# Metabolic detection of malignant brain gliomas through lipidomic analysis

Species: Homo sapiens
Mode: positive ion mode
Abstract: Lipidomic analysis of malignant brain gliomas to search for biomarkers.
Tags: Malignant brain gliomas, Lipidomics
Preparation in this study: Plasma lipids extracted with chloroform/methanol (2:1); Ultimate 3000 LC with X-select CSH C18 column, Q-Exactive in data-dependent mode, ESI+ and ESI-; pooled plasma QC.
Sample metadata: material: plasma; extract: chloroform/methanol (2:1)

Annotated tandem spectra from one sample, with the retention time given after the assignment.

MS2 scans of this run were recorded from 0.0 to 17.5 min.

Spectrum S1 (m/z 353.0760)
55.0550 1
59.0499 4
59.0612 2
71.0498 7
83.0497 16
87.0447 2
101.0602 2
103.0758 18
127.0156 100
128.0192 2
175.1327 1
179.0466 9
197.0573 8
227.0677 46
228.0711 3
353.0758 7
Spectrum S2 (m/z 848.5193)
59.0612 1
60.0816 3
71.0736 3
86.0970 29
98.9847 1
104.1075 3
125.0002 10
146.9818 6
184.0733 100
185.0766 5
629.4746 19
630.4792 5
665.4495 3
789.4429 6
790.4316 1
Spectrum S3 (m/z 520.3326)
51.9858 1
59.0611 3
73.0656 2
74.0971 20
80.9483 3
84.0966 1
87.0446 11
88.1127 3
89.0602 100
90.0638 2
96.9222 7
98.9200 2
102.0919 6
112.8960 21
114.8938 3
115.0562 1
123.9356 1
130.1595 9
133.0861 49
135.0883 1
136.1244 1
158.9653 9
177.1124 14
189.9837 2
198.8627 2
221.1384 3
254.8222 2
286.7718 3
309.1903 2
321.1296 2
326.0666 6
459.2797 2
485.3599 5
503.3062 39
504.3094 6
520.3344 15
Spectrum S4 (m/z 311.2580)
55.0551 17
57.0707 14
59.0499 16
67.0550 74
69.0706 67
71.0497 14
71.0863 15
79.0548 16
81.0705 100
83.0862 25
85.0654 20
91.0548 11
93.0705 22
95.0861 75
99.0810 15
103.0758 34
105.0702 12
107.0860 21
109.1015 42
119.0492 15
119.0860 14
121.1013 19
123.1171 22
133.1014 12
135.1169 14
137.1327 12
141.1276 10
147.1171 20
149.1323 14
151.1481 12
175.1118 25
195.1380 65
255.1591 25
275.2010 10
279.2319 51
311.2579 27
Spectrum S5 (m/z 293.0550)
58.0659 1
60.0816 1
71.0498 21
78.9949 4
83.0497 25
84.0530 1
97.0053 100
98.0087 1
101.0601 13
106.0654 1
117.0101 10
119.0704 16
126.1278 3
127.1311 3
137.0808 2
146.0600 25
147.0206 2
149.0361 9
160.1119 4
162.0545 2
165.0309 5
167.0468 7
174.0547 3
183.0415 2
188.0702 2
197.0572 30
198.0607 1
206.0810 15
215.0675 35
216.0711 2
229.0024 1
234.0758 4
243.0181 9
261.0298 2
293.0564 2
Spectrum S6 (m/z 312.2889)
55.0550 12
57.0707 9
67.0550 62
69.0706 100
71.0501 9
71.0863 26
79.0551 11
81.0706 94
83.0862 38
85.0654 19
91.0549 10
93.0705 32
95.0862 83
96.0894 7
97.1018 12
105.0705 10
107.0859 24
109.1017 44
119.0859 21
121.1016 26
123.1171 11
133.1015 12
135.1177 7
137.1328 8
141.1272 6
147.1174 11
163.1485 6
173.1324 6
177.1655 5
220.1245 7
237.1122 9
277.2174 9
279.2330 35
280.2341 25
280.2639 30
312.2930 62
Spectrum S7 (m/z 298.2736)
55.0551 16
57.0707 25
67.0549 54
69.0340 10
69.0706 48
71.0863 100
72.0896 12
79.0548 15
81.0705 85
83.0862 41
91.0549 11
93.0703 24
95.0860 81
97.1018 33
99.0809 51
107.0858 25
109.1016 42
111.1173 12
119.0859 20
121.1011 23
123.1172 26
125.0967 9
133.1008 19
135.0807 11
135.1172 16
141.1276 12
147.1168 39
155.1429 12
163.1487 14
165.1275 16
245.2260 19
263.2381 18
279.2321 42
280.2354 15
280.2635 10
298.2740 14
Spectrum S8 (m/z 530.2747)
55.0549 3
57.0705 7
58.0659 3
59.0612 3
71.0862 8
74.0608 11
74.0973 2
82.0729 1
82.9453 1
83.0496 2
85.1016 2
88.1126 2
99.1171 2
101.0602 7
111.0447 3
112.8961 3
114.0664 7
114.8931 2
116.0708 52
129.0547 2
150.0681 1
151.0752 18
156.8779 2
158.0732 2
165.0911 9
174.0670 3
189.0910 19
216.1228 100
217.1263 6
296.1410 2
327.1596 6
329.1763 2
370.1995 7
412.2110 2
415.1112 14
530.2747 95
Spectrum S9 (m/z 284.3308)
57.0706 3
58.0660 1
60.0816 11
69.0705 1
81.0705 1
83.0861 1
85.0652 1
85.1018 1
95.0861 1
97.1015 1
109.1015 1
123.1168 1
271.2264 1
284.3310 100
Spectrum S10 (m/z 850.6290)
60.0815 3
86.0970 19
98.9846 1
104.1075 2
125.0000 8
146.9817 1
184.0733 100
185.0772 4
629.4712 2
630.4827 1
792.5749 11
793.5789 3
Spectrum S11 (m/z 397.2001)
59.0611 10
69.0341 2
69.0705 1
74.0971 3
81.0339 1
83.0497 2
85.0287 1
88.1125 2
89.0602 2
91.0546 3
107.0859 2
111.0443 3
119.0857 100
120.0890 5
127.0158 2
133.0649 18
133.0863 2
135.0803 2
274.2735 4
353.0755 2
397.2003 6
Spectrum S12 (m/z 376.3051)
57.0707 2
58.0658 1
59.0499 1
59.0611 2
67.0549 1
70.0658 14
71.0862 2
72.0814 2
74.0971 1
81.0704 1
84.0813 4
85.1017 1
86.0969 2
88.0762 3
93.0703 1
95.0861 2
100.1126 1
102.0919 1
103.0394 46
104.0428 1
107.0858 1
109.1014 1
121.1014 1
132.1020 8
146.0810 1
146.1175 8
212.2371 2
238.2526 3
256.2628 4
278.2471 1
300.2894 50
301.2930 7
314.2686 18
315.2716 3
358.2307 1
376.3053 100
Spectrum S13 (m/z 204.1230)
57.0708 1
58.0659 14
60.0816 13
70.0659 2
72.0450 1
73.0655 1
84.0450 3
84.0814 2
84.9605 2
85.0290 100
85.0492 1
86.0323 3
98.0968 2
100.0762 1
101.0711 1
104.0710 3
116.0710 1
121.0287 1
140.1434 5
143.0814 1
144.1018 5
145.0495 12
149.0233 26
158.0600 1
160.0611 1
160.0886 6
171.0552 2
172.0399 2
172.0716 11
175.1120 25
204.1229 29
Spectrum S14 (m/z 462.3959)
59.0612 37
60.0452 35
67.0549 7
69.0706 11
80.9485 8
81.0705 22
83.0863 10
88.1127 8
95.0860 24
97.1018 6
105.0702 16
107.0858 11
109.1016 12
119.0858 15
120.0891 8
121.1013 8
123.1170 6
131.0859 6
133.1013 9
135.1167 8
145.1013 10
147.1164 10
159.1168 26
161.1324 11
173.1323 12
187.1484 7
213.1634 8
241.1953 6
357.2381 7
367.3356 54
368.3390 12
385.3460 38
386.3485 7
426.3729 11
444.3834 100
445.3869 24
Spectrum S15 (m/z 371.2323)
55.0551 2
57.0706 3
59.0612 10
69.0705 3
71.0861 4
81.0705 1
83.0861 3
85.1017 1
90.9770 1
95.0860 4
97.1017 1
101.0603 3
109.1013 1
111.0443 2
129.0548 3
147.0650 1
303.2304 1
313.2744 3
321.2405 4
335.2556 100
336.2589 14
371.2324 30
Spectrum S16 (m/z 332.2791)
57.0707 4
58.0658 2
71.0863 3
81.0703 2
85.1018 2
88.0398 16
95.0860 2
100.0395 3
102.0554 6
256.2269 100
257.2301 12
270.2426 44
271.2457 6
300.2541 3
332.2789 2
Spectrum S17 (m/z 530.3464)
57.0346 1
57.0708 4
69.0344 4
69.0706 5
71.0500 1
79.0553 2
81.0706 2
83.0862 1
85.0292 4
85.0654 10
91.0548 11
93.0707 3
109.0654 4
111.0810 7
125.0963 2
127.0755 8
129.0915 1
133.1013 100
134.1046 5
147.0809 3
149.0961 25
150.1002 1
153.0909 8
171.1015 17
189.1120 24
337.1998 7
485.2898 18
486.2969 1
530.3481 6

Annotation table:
S1 (353.0760): Likely formula C9H22O10P2 ([M+H]+, ion C9H23O10P2+). Confidence 0.92. Eluted at 0.63 min.
Ranked candidates for C9H22O10P2 [M+H]+: COP(=O)(OC)OCC(CO)(CO)COP(=O)(OC)OC (in silico) 0.21; other 0.79
Assigned peaks: 353.0758: C9H23O10P2+ precursor; 227.0677: C7H16O6P+; 197.0573: C6H14O5P+; 179.0466: C6H12O4P+; 127.0156: C2H8O4P+; 103.0758: C5H11O2+; 83.0497: C5H7O+; 71.0498: C4H7O+
S2 (848.5193): Ion formula C48H76NNaO8P+; adduct and structure open. Likely class: Glycerophospholipids. Another ion of the same compound would help confirm this. Confidence 0.96. Eluted at 3.39 min.
Assigned peaks: 146.9818: C2H5NaO4P+; 86.0970: C5H12N+
S3 (520.3326): Ion formula C22H50NO12+; adduct and structure open. Likely class: Organooxygen compounds. Confidence 0.98. Eluted at 0.71 min.
Assigned peaks: 520.3344: C22H50NO12+ precursor; 503.3062: C22H47O12+ loss of NH3; 177.1124: C8H17O4+; 133.0861: C6H13O3+; 89.0602: C4H9O2+; 87.0446: C4H7O2+
S4 (311.2580): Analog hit: FA 18:3 methyl ester | [M+H]+ | delta +18.0106 | +H2O. (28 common, 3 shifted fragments) That gives C19H35O3+. The scaffold is a hypothesis. Eluted at 1.17 min.
Assigned peaks: 311.2579: C19H35O3+ precursor; 279.2319: C18H31O2+ loss of CH4O; 195.1380: C12H19O2+; 149.1323: C11H17+; 147.1171: C11H15+; 141.1276: C9H17O+; 137.1327: C10H17+; 135.1169: C10H15+; 133.1014: C10H13+; 123.1171: C9H15+; 121.1013: C9H13+; 119.0860: C9H11+; 109.1015: C8H13+; 107.0860: C8H11+; 105.0702: C8H9+; 103.0758: C5H11O2+; 99.0810: C6H11O+; 95.0861: C7H11+; 93.0705: C7H9+; 91.0548: C7H7+; 85.0654: C5H9O+; 83.0862: C6H11+; 81.0705: C6H9+; 79.0548: C6H7+; 71.0863: C5H11+; 69.0706: C5H9+; 67.0550: C5H7+; 57.0707: C4H9+; 55.0551: C4H7+
S5 (293.0550): Likely formula C7H18O8P2 ([M+H]+, ion C7H19O8P2+). Confidence 0.94. Eluted at 0.67 min.
Ranked candidates for C7H18O8P2 [M+H]+: CP(=O)(O)OCC(CO)(CO)COP(C)(=O)O 0.46; other 0.54
Assigned peaks: 293.0564: C7H19O8P2+ precursor; 243.0181: C6H13O6P2+ loss of CH6O2; 197.0572: C6H14O5P+ loss of CH5O3P; 167.0468: C5H12O4P+; 165.0309: C5H10O4P+; 149.0361: C5H10O3P+; 119.0704: C5H11O3+; 101.0601: C5H9O2+; 97.0053: CH6O3P+; 83.0497: C5H7O+; 71.0498: C4H7O+
S6 (312.2889): Ion formula C19H38NO2+; adduct and structure open. Eluted at 1.78 min.
Ranked candidates for C19H37NO2 [M+H]+: methyl 8-(5-hexylpyrrolidin-2-yl)octanoate, CCCCCCC1CCC(CCCCCCCC(=O)OC)N1 0.15; COC(=O)CCCCCCCC=CCCCCCCCCN (in silico) 0.08; other 0.77
Assigned peaks: 312.2930: C19H38NO2+ precursor; 280.2639: C18H34NO+ loss of CH4O; 163.1485: C12H19+; 147.1174: C11H15+; 141.1272: C9H17O+; 137.1328: C10H17+; 135.1177: C10H15+; 133.1015: C10H13+; 123.1171: C9H15+; 121.1016: C9H13+; 119.0859: C9H11+; 109.1017: C8H13+; 107.0859: C8H11+; 105.0705: C8H9+; 97.1018: C7H13+; 95.0862: C7H11+; 93.0705: C7H9+; 91.0549: C7H7+; 85.0654: C5H9O+; 83.0862: C6H11+; 81.0706: C6H9+; 79.0551: C6H7+; 71.0863: C5H11+; 71.0501: C4H7O+; 69.0706: C5H9+; 67.0550: C5H7+; 57.0707: C4H9+; 55.0550: C4H7+
S7 (298.2736): Ion formula C18H36NO2+; adduct and structure open. Eluted at 1.35 min.
Assigned peaks: 298.2740: C18H36NO2+ precursor; 280.2635: C18H34NO+ loss of H2O; 263.2381: C18H31O+ loss of H2O + NH3; 245.2260: C18H29+ loss of 2 H2O + NH3; 163.1487: C12H19+; 155.1429: C10H19O+; 147.1168: C11H15+; 141.1276: C9H17O+; 135.1172: C10H15+; 135.0807: C9H11O+; 133.1008: C10H13+; 125.0967: C8H13O+; 123.1172: C9H15+; 121.1011: C9H13+; 119.0859: C9H11+; 111.1173: C8H15+; 109.1016: C8H13+; 107.0858: C8H11+; 99.0809: C6H11O+; 97.1018: C7H13+; 95.0860: C7H11+; 93.0703: C7H9+; 91.0549: C7H7+; 83.0862: C6H11+; 81.0705: C6H9+; 79.0548: C6H7+; 71.0863: C5H11+; 69.0706: C5H9+; 69.0340: C4H5O+; 67.0549: C5H7+; 57.0707: C4H9+; 55.0551: C4H7+
S8 (530.2747): Likely formula C29H40NO8 ([M]+, ion C29H40NO8+). Likely class: Isoquinolines and derivatives. Confidence 0.95. Eluted at 0.72 min.
Assigned peaks: 530.2747: C29H40NO8+ precursor; 327.1596: C20H23O4+; 216.1228: C10H18NO4+; 189.0910: C12H13O2+; 165.0911: C10H13O2+; 151.0752: C9H11O2+; 116.0708: C5H10NO2+; 101.0602: C5H9O2+; 74.0608: C3H8NO+; 71.0862: C5H11+; 57.0705: C4H9+
S9 (284.3308): Ion formula C19H42N+; adduct and structure open. Likely class: Organonitrogen compounds. Eluted at 1.46 min.
Assigned peaks: 284.3310: C19H42N+ precursor; 97.1015: C7H13+; 85.1018: C6H13+; 83.0861: C6H11+; 69.0705: C5H9+; 60.0816: C3H10N+; 58.0660: C3H8N+; 57.0706: C4H9+
S10 (850.6290): Ion formula C49H89NO8P+; adduct and structure open. Likely class: Glycerophospholipids. Confidence 0.98. Eluted at 3.37 min.
Assigned peaks: 184.0733: C5H15NO4P+; 125.0000: C2H6O4P+; 86.0970: C5H12N+
S11 (397.2001): Ion formula C24H29O5+; adduct and structure open. Eluted at 0.94 min.
Ranked candidates for C24H30O6 [M+H-H2O]+: Dimethyldibenzylidene sorbitol, Cc1ccc(C2OC3COC(c4ccc(C)c(C)c4)OC3C(C(O)CO)O2)cc1C 0.21; Cc1ccc(C)c(C2OC3COC(c4cc(C)ccc4C)OC3C(C(O)CO)O2)c1 0.07; other 0.72
Assigned peaks: 397.2003: C24H29O5+ precursor; 133.0649: C9H9O+; 119.0857: C9H11+
S12 (376.3051): Tentative composition C20H42NO5+. Eluted at 1.01 min.
Assigned peaks: 376.3053: C20H42NO5+ precursor; 314.2686: C18H36NO3+ loss of C2H6O2; 300.2894: C18H38NO2+ loss of C2H4O3; 256.2628: C16H34NO+; 238.2526: C16H32N+; 146.1175: C7H16NO2+; 132.1020: C6H14NO2+; 103.0394: C4H7O3+; 88.0762: C4H10NO+; 86.0969: C5H12N+; 84.0813: C5H10N+; 70.0658: C4H8N+; 57.0707: C4H9+
S13 (204.1230): Ion formula C9H18NO4+; adduct and structure open. Eluted at 0.76 min.
Assigned peaks: 204.1229: C9H18NO4+ precursor; 145.0495: C6H9O4+ loss of C3H9N; 144.1018: C7H14NO2+ loss of C2H4O2; 85.0290: C4H5O2+; 60.0816: C3H10N+; 58.0659: C3H8N+
S14 (462.3959): Tentative composition C29H52NO3+. Likely class: Steroids and steroid derivatives. Eluted at 2.40 min.
Assigned peaks: 444.3834: C29H50NO2+ loss of H2O; 426.3729: C29H48NO+ loss of 2 H2O; 385.3460: C27H45O+ loss of C2H7NO2; 367.3356: C27H43+ loss of C2H9NO3; 241.1953: C18H25+; 213.1634: C16H21+; 187.1484: C14H19+; 173.1323: C13H17+; 161.1324: C12H17+; 159.1168: C12H15+; 147.1164: C11H15+; 145.1013: C11H13+; 135.1167: C10H15+; 133.1013: C10H13+; 131.0859: C10H11+; 123.1170: C9H15+; 121.1013: C9H13+; 119.0858: C9H11+; 109.1016: C8H13+; 107.0858: C8H11+; 105.0702: C8H9+; 97.1018: C7H13+; 95.0860: C7H11+; 88.1127: C5H14N+; 83.0863: C6H11+; 81.0705: C6H9+; 69.0706: C5H9+; 67.0549: C5H7+; 60.0452: C2H6NO+
S15 (371.2323): Likely formula C19H37ClO3 ([M+Na]+, ion C19H37ClNaO3+). Confidence 0.91. Eluted at 2.37 min.
Ranked candidates for C19H37ClO3 [M+Na]+: methyl 9-chloro-10-hydroxyoctadecanoate, CCCCCCCCC(O)C(Cl)CCCCCCCC(=O)OC 0.11; methyl 10-chloro-9-hydroxyoctadecanoate, CCCCCCCCC(Cl)C(O)CCCCCCCC(=O)OC 0.09; (3-chloro-2-hydroxypropyl) hexadecanoate, CCCCCCCCCCCCCCCC(=O)OCC(O)CCl 0.08; methyl 11-chloro-12-hydroxyoctadecanoate, CCCCCCC(O)C(Cl)CCCCCCCCCC(=O)OC 0.06; methyl 12-chloro-11-hydroxyoctadecanoate, CCCCCCC(Cl)C(O)CCCCCCCCCC(=O)OC 0.05; other 0.61
Assigned peaks: 371.2324: C19H37ClNaO3+ precursor; 335.2556: C19H36NaO3+ loss of HCl; 95.0860: C7H11+
S16 (332.2791): Likely formula C18H37NO4 ([M+H]+, ion C18H38NO4+). Likely class: Carboxylic acids and derivatives. Eluted at 1.66 min.
Assigned peaks: 332.2789: C18H38NO4+ precursor; 270.2426: C16H32NO2+ loss of C2H6O2; 256.2269: C15H30NO2+ loss of C3H8O2; 102.0554: C4H8NO2+; 88.0398: C3H6NO2+
S17 (530.3464): Likely formula C31H44O6 ([M+NH4]+, ion C31H48NO6+). Likely class: Benzene and substituted derivatives. Confidence 0.90. Eluted at 1.59 min.
Assigned peaks: 530.3481: C31H48NO6+ precursor; 485.2898: C29H41O6+ loss of C2H7N; 337.1998: C19H29O5+; 189.1120: C9H17O4+; 171.1015: C9H15O3+; 153.0909: C9H13O2+; 149.0961: C10H13O+; 133.1013: C10H13+; 127.0755: C7H11O2+; 111.0810: C7H11O+; 91.0548: C7H7+; 85.0654: C5H9O+; 69.0706: C5H9+; 57.0708: C4H9+
